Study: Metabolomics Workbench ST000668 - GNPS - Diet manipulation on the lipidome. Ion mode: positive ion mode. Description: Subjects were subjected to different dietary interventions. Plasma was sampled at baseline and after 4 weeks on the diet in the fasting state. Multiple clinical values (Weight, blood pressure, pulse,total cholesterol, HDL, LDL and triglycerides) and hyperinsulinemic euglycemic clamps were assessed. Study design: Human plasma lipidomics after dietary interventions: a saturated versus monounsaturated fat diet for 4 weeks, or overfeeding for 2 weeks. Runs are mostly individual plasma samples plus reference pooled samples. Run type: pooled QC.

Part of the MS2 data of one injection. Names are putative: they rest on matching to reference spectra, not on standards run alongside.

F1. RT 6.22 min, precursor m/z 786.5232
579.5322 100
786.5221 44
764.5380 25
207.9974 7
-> C40H78NNaO10P+; most likely C40H78NO10P as [M+Na]+. No structure assigned. Likely class: Glycerophospholipids.
Peak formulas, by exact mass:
207.9974: C3H8NNaO6P+
786.5221: precursor

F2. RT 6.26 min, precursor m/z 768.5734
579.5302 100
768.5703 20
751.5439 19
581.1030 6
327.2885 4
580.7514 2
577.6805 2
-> phosphatidylglycerol (or its isomer BMP); PG 34:0; C40H79O10P; [M+NH4]+.
Peak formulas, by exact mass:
327.2885: C20H39O3+
768.5703: precursor

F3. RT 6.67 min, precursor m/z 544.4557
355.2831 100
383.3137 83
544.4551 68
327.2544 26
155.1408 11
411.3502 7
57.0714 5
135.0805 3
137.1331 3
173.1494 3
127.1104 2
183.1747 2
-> Composition C31H62NO6+; not identified further. Likely class: Glycerolipids.
Peak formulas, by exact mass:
355.2831: C21H39O4+
383.3137: C23H43O4+
544.4551: precursor

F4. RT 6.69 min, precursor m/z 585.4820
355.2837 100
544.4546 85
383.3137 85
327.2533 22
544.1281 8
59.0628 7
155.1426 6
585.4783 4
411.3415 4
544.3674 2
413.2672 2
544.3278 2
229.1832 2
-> Composition C33H65N2O6+; not identified further. This ion alone may not settle the call.
Peak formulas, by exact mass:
155.1426: C10H19O+
327.2533: C19H35O4+
355.2837: C21H39O4+
383.3137: C23H43O4+
544.4546: C31H62NO6+ loss of C2H3N
585.4783: precursor

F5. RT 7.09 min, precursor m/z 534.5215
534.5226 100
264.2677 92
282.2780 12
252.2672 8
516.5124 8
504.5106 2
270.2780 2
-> Composition C35H68NO2+; not identified further. Likely class: Sphingolipids.
Peak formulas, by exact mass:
264.2677: C18H34N+
282.2780: C18H36NO+
516.5124: C35H66NO+ loss of H2O
534.5226: precursor

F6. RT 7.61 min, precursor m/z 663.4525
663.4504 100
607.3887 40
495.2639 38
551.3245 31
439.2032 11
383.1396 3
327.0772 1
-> [M+H]+, C42H63O4P, CC(C)(C)c1ccc(OP(=O)(Oc2ccc(C(C)(C)C)cc2C(C)(C)C)Oc2ccc(C(C)(C)C)cc2C(C)(C)C)c(C(C)(C)C)c1, Tris(2,4-di-tert-butylphenyl)phosphate [level 2]. (Organic acids and derivatives > Organic phosphoric acids and derivatives).
Peak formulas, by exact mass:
383.1396: C22H24O4P+
439.2032: C26H32O4P+
495.2639: C30H40O4P+
607.3887: C38H56O4P+ loss of C4H8
663.4504: precursor

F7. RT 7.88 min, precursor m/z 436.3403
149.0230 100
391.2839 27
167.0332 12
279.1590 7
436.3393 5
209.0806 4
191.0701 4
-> C26H46NO4+; most likely C26H42O4 as [M+NH4]+. No structure assigned. Likely class: Benzene and substituted derivatives.
Peak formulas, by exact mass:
149.0230: C8H5O3+
167.0332: C8H7O4+
279.1590: C16H23O4+
391.2839: C24H39O4+ loss of C2H7N
436.3393: precursor

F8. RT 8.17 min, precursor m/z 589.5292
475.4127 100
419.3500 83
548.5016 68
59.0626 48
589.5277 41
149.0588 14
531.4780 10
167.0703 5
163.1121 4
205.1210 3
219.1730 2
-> Composition C37H69N2O3+; not identified further. This ion alone may not settle the call.
Peak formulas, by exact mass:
149.0588: C9H9O2+
163.1121: C11H15O+
167.0703: C9H11O3+
419.3500: C27H47O3+
475.4127: C31H55O3+
531.4780: C35H63O3+ loss of C2H6N2
548.5016: C35H66NO3+ loss of C2H3N
589.5277: precursor

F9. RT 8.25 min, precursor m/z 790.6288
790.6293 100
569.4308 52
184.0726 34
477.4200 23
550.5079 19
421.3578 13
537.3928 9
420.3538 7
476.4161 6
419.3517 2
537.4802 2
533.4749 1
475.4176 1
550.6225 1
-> Fragments are those of a phosphatidylcholine. Mass fits PC 36:0, C44H88NO8P, as [M+H]+. Only the total of carbons and double bonds is known.
Peak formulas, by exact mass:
184.0726: C5H15NO4P+
419.3517: C27H47O3+
537.3928: C28H58O7P+
790.6293: precursor

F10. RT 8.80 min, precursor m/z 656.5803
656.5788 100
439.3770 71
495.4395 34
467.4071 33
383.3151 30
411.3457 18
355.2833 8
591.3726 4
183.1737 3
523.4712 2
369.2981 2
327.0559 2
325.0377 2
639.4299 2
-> Level 3: TG 36:0 | C39H74O6 | [M+NH4]+. Sum composition; the individual chains are not resolved.
Peak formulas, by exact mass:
355.2833: C21H39O4+
383.3151: C23H43O4+
411.3457: C25H47O4+
439.3770: C27H51O4+
467.4071: C29H55O4+
495.4395: C31H59O4+
656.5788: precursor

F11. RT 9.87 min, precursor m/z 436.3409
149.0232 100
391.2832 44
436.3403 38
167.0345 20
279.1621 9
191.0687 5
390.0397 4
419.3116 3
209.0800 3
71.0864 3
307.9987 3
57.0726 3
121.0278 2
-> C26H46NO4+; most likely C26H42O4 as [M+NH4]+. No structure assigned. Likely class: Benzene and substituted derivatives.
Peak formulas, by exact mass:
149.0232: C8H5O3+
167.0345: C8H7O4+
391.2832: C24H39O4+ loss of C2H7N
436.3403: precursor

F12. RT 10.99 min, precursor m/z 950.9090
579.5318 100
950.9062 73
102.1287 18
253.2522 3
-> C60H120NO6+; most likely C60H116O6 as [M+NH4]+. No structure assigned. Likely class: Glycerolipids.
Peak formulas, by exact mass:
579.5318: C37H71O4+
950.9062: precursor
